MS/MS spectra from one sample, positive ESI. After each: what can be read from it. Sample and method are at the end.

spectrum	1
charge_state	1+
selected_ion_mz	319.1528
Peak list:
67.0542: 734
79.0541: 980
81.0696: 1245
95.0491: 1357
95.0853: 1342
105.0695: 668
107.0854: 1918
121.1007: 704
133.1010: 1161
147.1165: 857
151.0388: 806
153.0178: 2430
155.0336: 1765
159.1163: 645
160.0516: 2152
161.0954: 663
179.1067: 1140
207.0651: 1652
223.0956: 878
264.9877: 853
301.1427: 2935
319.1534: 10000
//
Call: Composition C18H23O5+; not identified further. Confidence 0.97. It comes off at 0.2 min.
Assigned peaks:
- 67.0542 = C5H7+
- 79.0541 = C6H7+
- 81.0696 = C6H9+
- 95.0491 = C6H7O+
- 95.0853 = C7H11+
- 105.0695 = C8H9+
- 107.0854 = C8H11+
- 147.1165 = C11H15+
- 151.0388 = C8H7O3+
- 153.0178 = C7H5O4+
- 155.0336 = C7H7O4+
- 159.1163 = C12H15+
- 160.0516 = C10H8O2+•
- 161.0954 = C11H13O+
- 179.1067 = C11H15O2+
- 207.0651 = C11H11O4+
- 223.0956 = C12H15O4+ (C6H8O lost)
- 301.1427 = C18H21O4+ (H2O lost)
- 319.1534 = C18H23O5+ (precursor)

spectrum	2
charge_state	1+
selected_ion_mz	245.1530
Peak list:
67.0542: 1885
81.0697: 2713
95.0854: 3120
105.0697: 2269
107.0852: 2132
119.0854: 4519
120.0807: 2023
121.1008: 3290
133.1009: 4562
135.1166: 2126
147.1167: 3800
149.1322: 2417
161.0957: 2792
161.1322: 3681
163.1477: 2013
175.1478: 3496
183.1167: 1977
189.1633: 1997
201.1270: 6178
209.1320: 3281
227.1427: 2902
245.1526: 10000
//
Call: The ion is best explained as C16H21O2+. It comes off at 0.2 min.
Assigned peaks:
- 67.0542 = C5H7+
- 81.0697 = C6H9+
- 95.0854 = C7H11+
- 105.0697 = C8H9+
- 107.0852 = C8H11+
- 119.0854 = C9H11+
- 135.1166 = C10H15+
- 147.1167 = C11H15+ (C5H6O2 lost)
- 149.1322 = C11H17+ (C5H4O2 lost)
- 161.0957 = C11H13O+ (C5H8O lost)
- 161.1322 = C12H17+ (C4H4O2 lost)
- 163.1477 = C12H19+ (C4H2O2 lost)
- 175.1478 = C13H19+ (C3H2O2 lost)
- 183.1167 = C14H15+ (C2H6O2 lost)
- 189.1633 = C14H21+ (C2O2 lost)
- 201.1270 = C14H17O+ (C2H4O lost)
- 209.1320 = C16H17+ (2 H2O lost)
- 227.1427 = C16H19O+ (H2O lost)
- 245.1526 = C16H21O2+ (precursor)

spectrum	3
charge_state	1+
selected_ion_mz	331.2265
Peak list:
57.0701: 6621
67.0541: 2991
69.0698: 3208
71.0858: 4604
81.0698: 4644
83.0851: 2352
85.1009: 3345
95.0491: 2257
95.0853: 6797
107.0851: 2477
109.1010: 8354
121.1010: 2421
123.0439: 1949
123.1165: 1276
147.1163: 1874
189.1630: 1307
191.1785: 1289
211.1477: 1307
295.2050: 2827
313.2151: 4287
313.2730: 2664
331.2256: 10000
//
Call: Composition C21H31O3+; not identified further. Class: Prenol lipids. Confidence 1.00. It comes off at 0.2 min.
Assigned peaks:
- 57.0701 = C4H9+
- 67.0541 = C5H7+
- 69.0698 = C5H9+
- 71.0858 = C5H11+
- 81.0698 = C6H9+
- 83.0851 = C6H11+
- 85.1009 = C6H13+
- 95.0491 = C6H7O+
- 95.0853 = C7H11+
- 107.0851 = C8H11+
- 109.1010 = C8H13+
- 123.0439 = C7H7O2+
- 123.1165 = C9H15+
- 147.1163 = C11H15+
- 189.1630 = C14H21+
- 191.1785 = C14H23+
- 211.1477 = C16H19+
- 295.2050 = C21H27O+ (2 H2O lost)
- 313.2151 = C21H29O2+ (H2O lost)
- 331.2256 = C21H31O3+ (precursor)

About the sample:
Sample origin: Alternaria
MS platform: Q Exactive
Extract: ethyl acetate
Time: 3 weeks
Method: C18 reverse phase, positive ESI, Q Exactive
Material: fungal culture extract
Project: Chemical and Genetic Fungal Diversity
Keywords: LCMS, ALTERNARIA
